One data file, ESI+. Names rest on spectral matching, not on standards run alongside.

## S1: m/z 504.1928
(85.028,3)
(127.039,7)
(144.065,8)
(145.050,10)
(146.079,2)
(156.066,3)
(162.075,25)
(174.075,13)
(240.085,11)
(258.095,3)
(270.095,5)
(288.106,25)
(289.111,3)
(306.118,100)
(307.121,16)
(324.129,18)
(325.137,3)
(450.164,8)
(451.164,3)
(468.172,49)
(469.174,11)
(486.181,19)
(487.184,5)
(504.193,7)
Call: Likely formula C18H33NO15 ([M+H]+, ion C18H34NO15+). Estimated probability 0.96. Observed at 13 s.
Peak assignments: 504.193 = precursor; 486.181 = C18H32NO14+ loss of H2O; 468.172 = C18H30NO13+ loss of 2 H2O; 324.129 = C12H22NO9+; 306.118 = C12H20NO8+; 270.095 = C12H16NO6+; 240.085 = C11H14NO5+; 174.075 = C7H12NO4+; 162.075 = C6H12NO4+; 144.065 = C6H10NO3+; 127.039 = C6H7O3+

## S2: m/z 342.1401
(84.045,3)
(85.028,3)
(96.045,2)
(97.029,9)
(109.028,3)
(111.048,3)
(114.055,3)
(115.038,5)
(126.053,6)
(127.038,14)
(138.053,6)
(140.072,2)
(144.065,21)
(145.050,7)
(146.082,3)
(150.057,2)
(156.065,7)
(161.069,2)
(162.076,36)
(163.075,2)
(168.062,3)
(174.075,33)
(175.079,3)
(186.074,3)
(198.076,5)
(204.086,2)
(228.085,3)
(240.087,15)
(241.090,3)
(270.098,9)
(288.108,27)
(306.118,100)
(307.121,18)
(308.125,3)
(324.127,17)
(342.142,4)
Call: Likely formula C12H23NO10 ([M+H]+, ion C12H24NO10+). Estimated probability 0.96. Observed at 13 s.
Peak assignments: 342.142 = precursor; 324.127 = C12H22NO9+ loss of H2O; 306.118 = C12H20NO8+ loss of 2 H2O; 288.108 = C12H18NO7+ loss of 3 H2O; 270.098 = C12H16NO6+ loss of H8O4; 240.087 = C11H14NO5+; 198.076 = C9H12NO4+; 174.075 = C7H12NO4+; 162.076 = C6H12NO4+; 156.065 = C7H10NO3+; 144.065 = C6H10NO3+; 127.038 = C6H7O3+; 115.038 = C5H7O3+; 97.029 = C5H5O2+

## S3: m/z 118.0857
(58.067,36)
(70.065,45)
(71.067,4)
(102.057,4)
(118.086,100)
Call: Composition C5H12NO2+; not identified further. Estimated probability 0.97. Observed at 16 s.
Peak assignments: 118.086 = precursor; 70.065 = C4H8N+ loss of CH4O2

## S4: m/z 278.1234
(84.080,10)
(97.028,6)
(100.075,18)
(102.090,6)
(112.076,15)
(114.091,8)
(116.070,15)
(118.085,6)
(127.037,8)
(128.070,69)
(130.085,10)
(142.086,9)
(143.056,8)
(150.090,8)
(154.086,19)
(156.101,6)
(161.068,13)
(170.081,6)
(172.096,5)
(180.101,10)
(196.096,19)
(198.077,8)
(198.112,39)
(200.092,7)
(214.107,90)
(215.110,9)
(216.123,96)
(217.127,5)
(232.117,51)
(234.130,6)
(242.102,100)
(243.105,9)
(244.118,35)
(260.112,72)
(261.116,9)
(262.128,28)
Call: Likely formula C11H19NO7 ([M+H]+, ion C11H20NO7+). Class: Carboxylic acids and derivatives. Estimated probability 0.97. Observed at 18 s.
Peak assignments: 260.112 = C11H18NO6+ loss of H2O; 242.102 = C11H16NO5+ loss of 2 H2O; 232.117 = C10H18NO5+ loss of CH2O2; 216.123 = C10H18NO4+ loss of CH2O3; 214.107 = C10H16NO4+ loss of CH2O2 + H2O; 198.112 = C10H16NO3+ loss of CH4O4; 196.096 = C10H14NO3+ loss of CH6O4; 180.101 = C10H14NO2+ loss of CH6O5; 172.096 = C8H14NO3+; 170.081 = C8H12NO3+; 156.101 = C8H14NO2+; 154.086 = C8H12NO2+; 150.090 = C9H12NO+; 142.086 = C7H12NO2+; 128.070 = C6H10NO2+; 116.070 = C5H10NO2+; 114.091 = C6H12NO+; 112.076 = C6H10NO+; 102.090 = C5H12NO+; 100.075 = C5H10NO+; 97.028 = C5H5O2+; 84.080 = C5H10N+
Possible structures for C11H19NO7 [M+H]+ (probability): O=C(CN1CCCC1C(=O)O)C(O)C(O)C(O)CO (0.25); O=C(O)C1CCCN1CC1(O)OCC(O)C(O)C1O (0.12); N-(1-Deoxy-1-fructosyl)proline, O=C(O)C1CCCN1CC1(O)OC(CO)C(O)C1O (0.07); O=C(O)C1CCCN1C1C(O)OC(CO)C(O)C1O (0.05); not listed (0.51)

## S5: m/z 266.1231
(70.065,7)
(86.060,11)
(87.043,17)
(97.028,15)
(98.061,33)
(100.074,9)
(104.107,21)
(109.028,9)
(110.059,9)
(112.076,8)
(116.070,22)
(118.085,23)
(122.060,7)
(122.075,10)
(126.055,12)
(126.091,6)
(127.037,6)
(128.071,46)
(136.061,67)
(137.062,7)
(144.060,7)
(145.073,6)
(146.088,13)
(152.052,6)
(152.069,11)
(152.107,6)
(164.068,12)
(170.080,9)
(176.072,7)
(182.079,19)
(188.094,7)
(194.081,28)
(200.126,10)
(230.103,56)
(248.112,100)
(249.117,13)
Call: Likely formula C10H19NO7 ([M+H]+, ion C10H20NO7+). Estimated probability 0.84. Observed at 19 s.
Peak assignments: 248.112 = C10H18NO6+ loss of H2O; 230.103 = C10H16NO5+ loss of 2 H2O; 194.081 = C10H12NO3+ loss of H8O4; 152.107 = C9H14NO+; 152.069 = C8H10NO2+; 136.061 = C4H10NO4+; 128.071 = C6H10NO2+; 126.091 = C7H12NO+; 126.055 = C6H8NO2+; 122.060 = C7H8NO+; 118.085 = C5H12NO2+; 116.070 = C5H10NO2+; 112.076 = C6H10NO+; 110.059 = C6H8NO+; 109.028 = C6H5O2+; 104.107 = C5H14NO+; 98.061 = C5H8NO+; 97.028 = C5H5O2+; 87.043 = C4H7O2+; 86.060 = C4H8NO+; 70.065 = C4H8N+
Possible structures for C10H19NO7 [M+H]+ (probability): 1-[(3-carboxypropyl)amino]-1-deoxy-fructofuranose, O=C(O)CCCNCC1(O)OC(CO)C(O)C1O (0.19); O=C(O)CCCNCC1(O)OCC(O)C(O)C1O (0.07); O=CC(NCCCC(=O)O)C(O)C(O)C(O)CO (in silico) (0.04); O=C(O)CCCNC1C(O)OC(CO)C(O)C1O (0.04); not listed (0.66)

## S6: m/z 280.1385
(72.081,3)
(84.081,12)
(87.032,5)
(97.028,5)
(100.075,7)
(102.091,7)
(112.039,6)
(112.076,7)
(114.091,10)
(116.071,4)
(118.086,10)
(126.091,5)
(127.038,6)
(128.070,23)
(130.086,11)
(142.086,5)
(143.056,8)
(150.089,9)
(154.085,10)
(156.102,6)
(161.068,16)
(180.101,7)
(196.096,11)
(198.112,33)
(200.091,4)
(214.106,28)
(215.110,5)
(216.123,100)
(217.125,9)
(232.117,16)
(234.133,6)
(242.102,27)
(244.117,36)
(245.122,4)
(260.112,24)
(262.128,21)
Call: Likely formula C11H21NO7 ([M+H]+, ion C11H22NO7+). Class: Carboxylic acids and derivatives. Estimated probability 0.96. Observed at 19 s.
Peak assignments: 262.128 = C11H20NO6+ loss of H2O; 244.117 = C11H18NO5+ loss of 2 H2O; 234.133 = C10H20NO5+ loss of CH2O2; 232.117 = C10H18NO5+ loss of CH4O2; 216.123 = C10H18NO4+ loss of CH2O2 + H2O; 214.106 = C10H16NO4+ loss of CH6O3; 198.112 = C10H16NO3+ loss of CH6O4; 196.096 = C10H14NO3+ loss of CH8O4; 180.101 = C10H14NO2+; 156.102 = C8H14NO2+; 154.085 = C8H12NO2+; 142.086 = C7H12NO2+; 130.086 = C6H12NO2+; 128.070 = C6H10NO2+; 127.038 = C6H7O3+; 126.091 = C7H12NO+; 118.086 = C5H12NO2+; 114.091 = C6H12NO+; 112.076 = C6H10NO+; 112.039 = C5H6NO2+; 102.091 = C5H12NO+; 100.075 = C5H10NO+; 97.028 = C5H5O2+; 84.081 = C5H10N+
Possible structures for C11H21NO7 [M+H]+ (probability): CC(C)C(NCC(=O)C(O)C(O)C(O)CO)C(=O)O (0.22); N-(1-Deoxy-1-fructosyl)valine, CC(C)C(NCC1(O)OC(CO)C(O)C1O)C(=O)O (0.20); N-(1-deoxy-fructopyranos-1-yl)-valine betaine, CC(C)C(NCC1(O)OCC(O)C(O)C1O)C(=O)O (0.19); CC(C)C(NC(C=O)C(O)C(O)C(O)CO)C(=O)O (0.08); not listed (0.31)

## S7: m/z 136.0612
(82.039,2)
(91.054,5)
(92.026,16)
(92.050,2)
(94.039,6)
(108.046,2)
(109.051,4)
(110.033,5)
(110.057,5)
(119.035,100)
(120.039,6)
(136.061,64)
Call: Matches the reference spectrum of Adenine. Formula C5H5N5, ion [M+H]+, structure Nc1ncnc2[nH]cnc12. A positional isomer or stereoisomer could give the same spectrum. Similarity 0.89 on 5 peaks. Observed at 20 s.
Peak assignments: 136.061 = precursor; 119.035 = C5H3N4+ loss of NH3; 109.051 = C4H5N4+ loss of HCN; 94.039 = C4H4N3+ loss of CH2N2; 82.039 = C3H4N3+ loss of C2H2N2

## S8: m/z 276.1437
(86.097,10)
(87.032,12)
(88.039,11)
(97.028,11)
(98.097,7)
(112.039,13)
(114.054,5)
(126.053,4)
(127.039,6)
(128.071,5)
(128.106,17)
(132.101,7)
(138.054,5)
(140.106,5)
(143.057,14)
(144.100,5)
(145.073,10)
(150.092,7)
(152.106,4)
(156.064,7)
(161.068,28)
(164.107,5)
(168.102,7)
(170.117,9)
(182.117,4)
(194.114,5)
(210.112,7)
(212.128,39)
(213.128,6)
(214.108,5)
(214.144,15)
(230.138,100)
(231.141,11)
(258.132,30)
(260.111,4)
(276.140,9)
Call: Composition C12H22NO6+; not identified further. Class: Carboxylic acids and derivatives. Estimated probability 1.00. Observed at 23 s.
Peak assignments: 276.140 = precursor; 260.111 = C11H18NO6+ loss of CH4; 258.132 = C12H20NO5+ loss of H2O; 230.138 = C11H20NO4+ loss of CH2O2; 214.144 = C11H20NO3+ loss of CH2O3; 212.128 = C11H18NO3+ loss of CH2O2 + H2O; 210.112 = C11H16NO3+ loss of CH6O3; 182.117 = C10H16NO2+ loss of C2H6O4; 170.117 = C9H16NO2+; 168.102 = C9H14NO2+; 164.107 = C10H14NO+; 156.064 = C7H10NO3+; 152.106 = C9H14NO+; 140.106 = C8H14NO+; 138.054 = C7H8NO2+; 132.101 = C6H14NO2+; 128.106 = C7H14NO+; 128.071 = C6H10NO2+; 127.039 = C6H7O3+; 114.054 = C5H8NO2+; 112.039 = C5H6NO2+; 98.097 = C6H12N+; 97.028 = C5H5O2+; 88.039 = C3H6NO2+

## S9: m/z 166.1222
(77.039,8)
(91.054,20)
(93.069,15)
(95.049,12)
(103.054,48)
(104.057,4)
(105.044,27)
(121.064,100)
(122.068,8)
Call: Composition C10H16NO+; not identified further. Estimated probability 1.00. Observed at 24 s.
Peak assignments: 121.064 = C8H9O+ loss of C2H7N; 103.054 = C8H7+ loss of C2H9NO; 95.049 = C6H7O+ loss of C4H9N; 93.069 = C7H9+ loss of C3H7NO; 91.054 = C7H7+ loss of C3H9NO; 77.039 = C6H5+ loss of C4H11NO

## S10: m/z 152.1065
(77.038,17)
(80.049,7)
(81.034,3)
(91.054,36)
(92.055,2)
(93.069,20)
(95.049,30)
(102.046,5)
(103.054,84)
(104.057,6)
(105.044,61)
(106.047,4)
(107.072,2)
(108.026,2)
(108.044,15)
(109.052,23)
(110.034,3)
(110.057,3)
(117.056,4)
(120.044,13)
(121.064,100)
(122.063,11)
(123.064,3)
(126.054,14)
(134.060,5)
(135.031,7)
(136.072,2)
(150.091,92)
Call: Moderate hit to N-Methyltyramine, CNCCc1ccc(O)cc1; C9H13NO as [M+H]+. The formula is firmer than the structure. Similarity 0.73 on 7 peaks. Observed at 25 s.
Peak assignments: 121.064 = C8H9O+ loss of CH5N; 103.054 = C8H7+ loss of CH7NO; 95.049 = C6H7O+ loss of C3H7N; 93.069 = C7H9+ loss of C2H5NO; 91.054 = C7H7+ loss of C2H7NO; 77.038 = C6H5+ loss of C3H9NO

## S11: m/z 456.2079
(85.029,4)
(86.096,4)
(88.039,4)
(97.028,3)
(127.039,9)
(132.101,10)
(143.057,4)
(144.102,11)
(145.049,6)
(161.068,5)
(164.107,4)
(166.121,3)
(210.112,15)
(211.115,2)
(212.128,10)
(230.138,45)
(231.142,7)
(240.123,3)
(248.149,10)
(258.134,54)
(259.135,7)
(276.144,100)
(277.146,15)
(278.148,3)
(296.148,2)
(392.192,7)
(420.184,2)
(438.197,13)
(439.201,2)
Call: Likely formula C18H33NO12 ([M+H]+, ion C18H34NO12+). Estimated probability 0.98. Observed at 26 s.
Peak assignments: 438.197 = C18H32NO11+ loss of H2O; 392.192 = C17H30NO9+ loss of CH2O2 + H2O; 276.144 = C12H22NO6+; 258.134 = C12H20NO5+; 248.149 = C11H22NO5+; 230.138 = C11H20NO4+; 212.128 = C11H18NO3+; 210.112 = C11H16NO3+; 164.107 = C10H14NO+; 145.049 = C6H9O4+; 144.102 = C7H14NO2+; 132.101 = C6H14NO2+; 127.039 = C6H7O3+; 88.039 = C3H6NO2+; 86.096 = C5H12N+; 85.029 = C4H5O2+
Possible structures for C18H33NO12 [M+H]+ (probability): CC(C)CC(NCC1(O)OCC(O)C(OC2OC(CO)C(O)C(O)C2O)C1O)C(=O)O (0.23); CC(C)CC(NCC1(O)OC(CO)C(OC2OC(CO)C(O)C(O)C2O)C1O)C(=O)O (0.13); not listed (0.64)

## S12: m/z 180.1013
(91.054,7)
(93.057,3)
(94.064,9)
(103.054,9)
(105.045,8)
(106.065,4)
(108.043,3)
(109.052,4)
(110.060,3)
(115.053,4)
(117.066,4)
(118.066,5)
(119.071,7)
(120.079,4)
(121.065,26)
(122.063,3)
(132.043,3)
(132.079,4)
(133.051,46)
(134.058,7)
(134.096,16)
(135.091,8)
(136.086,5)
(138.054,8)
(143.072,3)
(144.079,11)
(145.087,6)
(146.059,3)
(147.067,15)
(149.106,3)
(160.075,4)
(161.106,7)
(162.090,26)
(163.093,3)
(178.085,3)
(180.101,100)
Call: Likely formula C10H13NO2 ([M+H]+, ion C10H14NO2+). Estimated probability 0.92. Observed at 27 s.
Peak assignments: 180.101 = precursor; 162.090 = C10H12NO+ loss of H2O; 147.067 = C9H9NO+•; 146.059 = C9H8NO+ loss of CH6O; 145.087 = C10H11N+•; 138.054 = C7H8NO2+ loss of C3H6; 134.096 = C9H12N+ loss of CH2O2; 133.051 = C8H7NO+•; 132.043 = C8H6NO+ loss of C2H8O; 121.065 = C8H9O+ loss of C2H5NO; 118.066 = C8H8N+ loss of C2H6O2; 115.053 = C9H7+ loss of CH7NO2; 110.060 = C6H8NO+ loss of C4H6O; 108.043 = C6H6NO+ loss of C4H8O; 106.065 = C7H8N+ loss of C3H6O2; 103.054 = C8H7+ loss of C2H7NO2; 94.064 = C6H8N+ loss of C4H6O2; 91.054 = C7H7+ loss of C3H7NO2

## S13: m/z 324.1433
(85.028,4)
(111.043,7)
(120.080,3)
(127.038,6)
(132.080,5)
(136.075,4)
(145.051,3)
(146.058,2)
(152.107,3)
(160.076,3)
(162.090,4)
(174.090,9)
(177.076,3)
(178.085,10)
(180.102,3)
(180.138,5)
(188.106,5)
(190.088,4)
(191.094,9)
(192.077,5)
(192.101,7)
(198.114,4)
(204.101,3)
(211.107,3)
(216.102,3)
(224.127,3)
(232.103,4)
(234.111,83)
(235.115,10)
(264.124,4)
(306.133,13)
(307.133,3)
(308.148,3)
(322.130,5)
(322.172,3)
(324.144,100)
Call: Composition C16H22NO6+; not identified further. Estimated probability 0.95. Observed at 28 s.
Peak assignments: 324.144 = precursor; 306.133 = C16H20NO5+ loss of H2O; 264.124 = C14H18NO4+ loss of C2H4O2; 234.111 = C13H16NO3+ loss of C3H6O3; 216.102 = C13H14NO2+; 192.101 = C11H14NO2+; 191.094 = C11H13NO2+•; 188.106 = C12H14NO+; 180.138 = C11H18NO+; 178.085 = C10H12NO2+; 174.090 = C11H12NO+; 136.075 = C8H10NO+; 132.080 = C9H10N+; 127.038 = C6H7O3+; 111.043 = C6H7O2+; 85.028 = C4H5O2+

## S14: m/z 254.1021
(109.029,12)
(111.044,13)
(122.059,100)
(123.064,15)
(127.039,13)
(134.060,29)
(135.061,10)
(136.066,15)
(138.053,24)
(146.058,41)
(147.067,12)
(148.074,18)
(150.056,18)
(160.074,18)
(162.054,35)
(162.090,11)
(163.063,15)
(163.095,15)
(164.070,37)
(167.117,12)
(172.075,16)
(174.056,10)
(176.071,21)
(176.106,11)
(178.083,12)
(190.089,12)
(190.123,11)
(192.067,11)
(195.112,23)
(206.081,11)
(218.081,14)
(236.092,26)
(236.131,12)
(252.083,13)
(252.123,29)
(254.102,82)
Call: Composition C12H16NO5+; not identified further. Estimated probability 0.97. Observed at 29 s.
Peak assignments: 254.102 = precursor; 236.092 = C12H14NO4+ loss of H2O; 218.081 = C12H12NO3+ loss of 2 H2O; 206.081 = C11H12NO3+ loss of CH4O2; 176.106 = C11H14NO+ loss of CH2O4; 176.071 = C10H10NO2+ loss of C2H6O3; 172.075 = C11H10NO+ loss of CH6O4; 164.070 = C9H10NO2+ loss of C3H6O3; 162.090 = C10H12NO+ loss of C2H4O4; 162.054 = C9H8NO2+ loss of C3H8O3; 147.067 = C9H9NO+•; 134.060 = C8H8NO+; 127.039 = C6H7O3+; 122.059 = C7H8NO+; 111.044 = C6H7O2+; 109.029 = C6H5O2+
Possible structures (probability): O=C(CNc1ccc(O)cc1)C(O)C(O)C(O)CO as [M+H-H2O]+ (in silico) (0.05); O=Cc1ccc2n1CC1(CC(O)C(CO)O1)OC2 as [M+H]+ (0.05); not listed (0.90)

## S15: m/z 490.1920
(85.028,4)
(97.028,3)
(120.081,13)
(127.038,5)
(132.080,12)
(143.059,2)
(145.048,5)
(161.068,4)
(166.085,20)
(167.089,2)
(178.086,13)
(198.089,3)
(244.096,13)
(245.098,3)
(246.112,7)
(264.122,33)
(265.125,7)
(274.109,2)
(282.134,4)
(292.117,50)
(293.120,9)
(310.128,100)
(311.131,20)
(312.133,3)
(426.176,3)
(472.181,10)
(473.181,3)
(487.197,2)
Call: Composition C21H32NO12+; not identified further. Class: Carboxylic acids and derivatives. Estimated probability 1.00. Observed at 30 s.
Peak assignments: 472.181 = C21H30NO11+ loss of H2O; 310.128 = C15H20NO6+; 292.117 = C15H18NO5+; 264.122 = C14H18NO4+; 246.112 = C14H16NO3+; 244.096 = C14H14NO3+; 178.086 = C10H12NO2+; 166.085 = C9H12NO2+; 145.048 = C6H9O4+; 132.080 = C9H10N+; 127.038 = C6H7O3+; 120.081 = C8H10N+

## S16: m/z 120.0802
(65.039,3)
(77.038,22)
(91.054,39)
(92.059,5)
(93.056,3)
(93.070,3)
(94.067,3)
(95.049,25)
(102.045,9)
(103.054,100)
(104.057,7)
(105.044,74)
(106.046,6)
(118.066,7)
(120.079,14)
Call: Composition C8H10N+; not identified further. Estimated probability 1.00. Observed at 31 s.
Peak assignments: 120.079 = precursor; 103.054 = C8H7+ loss of NH3; 91.054 = C7H7+ loss of CH3N; 77.038 = C6H5+ loss of C2H5N

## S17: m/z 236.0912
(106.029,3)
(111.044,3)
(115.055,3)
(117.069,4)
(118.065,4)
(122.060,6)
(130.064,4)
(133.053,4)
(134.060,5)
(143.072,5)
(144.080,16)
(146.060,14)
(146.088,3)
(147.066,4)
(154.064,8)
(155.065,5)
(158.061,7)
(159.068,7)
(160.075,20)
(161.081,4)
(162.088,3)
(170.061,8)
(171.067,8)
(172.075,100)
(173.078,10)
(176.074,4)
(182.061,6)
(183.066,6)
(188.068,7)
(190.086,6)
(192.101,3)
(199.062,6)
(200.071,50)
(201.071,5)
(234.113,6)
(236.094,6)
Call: Likely formula C12H13NO4 ([M+H]+, ion C12H14NO4+). Estimated probability 0.91. Observed at 36 s.
Peak assignments: 236.094 = precursor; 200.071 = C12H10NO2+ loss of 2 H2O; 190.086 = C11H12NO2+ loss of CH2O2; 172.075 = C11H10NO+ loss of CH2O2 + H2O; 160.075 = C10H10NO+ loss of C2H4O3; 154.064 = C11H8N+ loss of CH6O4; 146.060 = C9H8NO+ loss of C3H6O3; 144.080 = C10H10N+ loss of C2H4O4; 134.060 = C8H8NO+; 122.060 = C7H8NO+; 118.065 = C8H8N+

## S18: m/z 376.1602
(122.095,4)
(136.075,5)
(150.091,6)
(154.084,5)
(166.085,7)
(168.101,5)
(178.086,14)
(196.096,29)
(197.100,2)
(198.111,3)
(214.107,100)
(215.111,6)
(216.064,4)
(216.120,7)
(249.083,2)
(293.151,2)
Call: Likely formula C16H25NO9 ([M+H]+, ion C16H26NO9+). Estimated probability 0.93. Observed at 37 s.
Peak assignments: 214.107 = C10H16NO4+; 196.096 = C10H14NO3+; 178.086 = C10H12NO2+; 168.101 = C9H14NO2+; 166.085 = C9H12NO2+; 150.091 = C9H12NO+; 136.075 = C8H10NO+; 122.095 = C8H12N+

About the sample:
Source given for the study: food metagenome
Acquired on: maXis
Study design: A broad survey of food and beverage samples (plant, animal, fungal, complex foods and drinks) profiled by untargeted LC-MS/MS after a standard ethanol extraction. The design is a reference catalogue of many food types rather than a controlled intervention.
Food category: food_source_plant
Method: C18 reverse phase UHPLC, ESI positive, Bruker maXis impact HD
Material: Grain_mixture_only_brewing
Setting: solid material, frozen
Extract: ethanol-water (19:1)
Data set: GFOP - Food - Beverage - Data set 1
Repository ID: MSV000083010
